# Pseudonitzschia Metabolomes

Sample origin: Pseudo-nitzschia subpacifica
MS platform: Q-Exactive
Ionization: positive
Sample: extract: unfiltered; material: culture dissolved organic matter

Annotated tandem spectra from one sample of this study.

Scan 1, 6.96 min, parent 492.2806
s (above 30% of base peak): m/z 91.054 [C7H7+] / 87.044 [C4H7O2+] / 103.039 [C4H7O3+]
m (10-30%): m/z 89.060 [C4H9O2+] / 131.070 [C6H11O3+] / 133.086 [C6H13O3+] / 175.097 [C8H15O4+]
w (below 10%): m/z 177.113 [C8H17O4+] / 147.065 [C6H11O4+] / 475.253 [C23H39O10+ (loss of NH3)] / 103.075 / 184.074 / 117.070 / 447.346 / 140.069 / 99.044 / 149.060
C23H42NO10+; most likely C23H38O10 as [M+NH4]+. No structure assigned. Class: Benzene and substituted derivatives.
Possible structures for C23H38O10 [M+NH4]+ (probability): O=C(O)COCCOCCOCCOCCOCCOCCOCCOCc1ccccc1: 18% | O=C(COCCOCCOCCOCCOCCOCCOCCO)OCc1ccccc1 (in silico): 15% | other: 67%

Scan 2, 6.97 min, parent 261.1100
s (above 30% of base peak): m/z 261.110 [precursor] / 179.107 [C11H15O2+ (loss of C2H3NaO2)] / 201.089 [C11H14NaO2+ (loss of C2H4O2)]
m (10-30%): m/z 121.065 [C8H9O+] / 137.096 [C9H13O+]
w (below 10%): m/z 119.086 [C9H11+] / 91.054 [C7H7+] / 133.101 [C10H13+] / 109.101 [C8H13+] / 107.086 [C8H11+] / 161.096 [C11H13O+] / 83.049 [C5H7O+] / 95.086 [C7H11+] / 105.070 [C8H9+] / 93.070 / 95.049 / 109.065 / 243.138 / 117.070 / 228.932 / 242.948 / 79.054 / 143.086
C13H18NaO4+; most likely C13H18O4 as [M+Na]+. No structure assigned.

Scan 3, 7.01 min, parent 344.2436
s (above 30% of base peak): m/z 158.118 [C8H16NO2+] / 176.128 [C8H18NO3+] / 140.107 [C8H14NO+]
m (10-30%): m/z 326.233 [C18H32NO4+ (loss of H2O)] / 149.060 [C9H9O2+]
w (below 10%): m/z 139.075 [C8H11O2+] / 123.081 [C8H11O+] / 123.117 [C9H15+] / 303.155 / 81.070 [C6H9+] / 95.086 [C7H11+] / 133.102 [C10H13+] / 99.081 [C6H11O+] / 111.081 [C7H11O+] / 194.941 / 187.133 [C10H19O3+] / 141.091 [C8H13O2+] / 161.096 / 212.952 / 217.956 / 137.060 / 273.185 / 117.070 / 91.054 / 119.086 / 121.101 / 291.197
C18H34NO5+; most likely C18H33NO5 as [M+H]+. No structure assigned.
